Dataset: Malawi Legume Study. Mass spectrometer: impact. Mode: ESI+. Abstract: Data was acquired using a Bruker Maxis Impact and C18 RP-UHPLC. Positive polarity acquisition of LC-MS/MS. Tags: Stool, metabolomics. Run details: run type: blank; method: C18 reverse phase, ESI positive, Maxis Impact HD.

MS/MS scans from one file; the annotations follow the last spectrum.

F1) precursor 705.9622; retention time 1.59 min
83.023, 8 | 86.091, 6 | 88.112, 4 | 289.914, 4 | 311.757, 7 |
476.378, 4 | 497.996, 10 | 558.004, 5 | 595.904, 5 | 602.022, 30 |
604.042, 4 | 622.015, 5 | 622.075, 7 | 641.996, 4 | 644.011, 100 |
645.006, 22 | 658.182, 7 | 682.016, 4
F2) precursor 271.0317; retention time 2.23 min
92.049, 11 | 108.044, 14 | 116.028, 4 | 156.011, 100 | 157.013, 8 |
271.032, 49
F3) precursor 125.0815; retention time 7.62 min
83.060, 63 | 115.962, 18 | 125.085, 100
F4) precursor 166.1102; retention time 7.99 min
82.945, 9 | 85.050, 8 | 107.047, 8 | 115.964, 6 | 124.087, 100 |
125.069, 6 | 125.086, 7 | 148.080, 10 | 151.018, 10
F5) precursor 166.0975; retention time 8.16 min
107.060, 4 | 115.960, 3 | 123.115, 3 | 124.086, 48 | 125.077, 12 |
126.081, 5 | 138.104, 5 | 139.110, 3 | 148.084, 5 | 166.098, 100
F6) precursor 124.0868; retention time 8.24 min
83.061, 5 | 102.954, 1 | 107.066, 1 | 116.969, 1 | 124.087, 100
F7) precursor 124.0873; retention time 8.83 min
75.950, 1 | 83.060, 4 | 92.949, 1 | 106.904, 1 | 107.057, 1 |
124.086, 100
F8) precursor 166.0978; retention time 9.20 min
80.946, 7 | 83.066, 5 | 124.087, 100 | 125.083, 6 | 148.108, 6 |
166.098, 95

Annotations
F1 (705.9622): Level 4: C14H16FN7O19P2 | [M+K]+.
Peak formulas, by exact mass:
  83.023 C3H3N2O+
F2 (271.0317): [M+H]+ of sulfamethizole (C9H10N4O2S2); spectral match. Cc1nnc(NS(=O)(=O)c2ccc(N)cc2)s1.
Peak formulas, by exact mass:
  271.032 precursor
  156.011 C6H6NO2S+ from *S(=O)(=O)c1ccc(N)cc1
  116.028 C3H6N3S+
  108.044 C6H6NO+
  92.049 C6H6N+ from *c1ccc(N)cc1
F3 (125.0815): Ion C5H9N4+, likely [M+H]+ of C5H8N4; structure open.
Peak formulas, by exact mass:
  83.060 C4H7N2+ loss of CH2N2
F4 (166.1102): Ion C7H12N5+, likely [M+H]+ of C7H11N5; structure open.
Chance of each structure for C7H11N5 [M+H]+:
  2-(4,6-dimethylpyrimidin-2-yl)guanidine, Cc1cc(C)nc(N=C(N)N)n1 (21%)
  2-(2,6-dimethylpyrimidin-4-yl)guanidine, Cc1cc(N=C(N)N)nc(C)n1 (8%)
  other (71%)
Peak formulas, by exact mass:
  124.087 C6H10N3+ loss of CH2N2
F5 (166.0975): Ion C8H12N3O+, likely [M+H]+ of C8H11N3O; structure open.
Chance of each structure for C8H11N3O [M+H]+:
  N-(4,6-dimethylpyrimidin-2-yl)acetamide, CC(=O)Nc1nc(C)cc(C)n1 (35%)
  N-(2,4-diaminophenyl)acetamide, CC(=O)Nc1ccc(N)cc1N (5%)
  other (60%)
Peak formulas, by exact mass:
  166.098 precursor
  138.104 C7H12N3+ loss of CO
  124.086 C6H10N3+ loss of C2H2O
  107.060 C6H7N2+ loss of C2H5NO
F6 (124.0868): Composition C6H10N3+; not identified further. Estimated probability 0.96.
Peak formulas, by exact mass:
  124.087 precursor
  83.061 C4H7N2+ loss of C2H3N
F7 (124.0873): Composition C6H10N3+; not identified further.
Peak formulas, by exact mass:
  124.086 precursor
  83.060 C4H7N2+ loss of C2H3N
F8 (166.0978): Ion C8H12N3O+, likely [M+H]+ of C8H11N3O; structure open. Class: Organonitrogen compounds.
Chance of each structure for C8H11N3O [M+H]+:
  N-(2,5-dimethylpyrimidin-4-yl)acetamide, CC(=O)Nc1nc(C)ncc1C (in silico) (8%)
  N-(2,6-dimethylpyrimidin-4-yl)acetamide, CC(=O)Nc1cc(C)nc(C)n1 (in silico) (6%)
  N-(4,6-dimethylpyrimidin-2-yl)acetamide, CC(=O)Nc1nc(C)cc(C)n1 (6%)
  other (80%)
Peak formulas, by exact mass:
  166.098 precursor
  124.087 C6H10N3+ loss of C2H2O
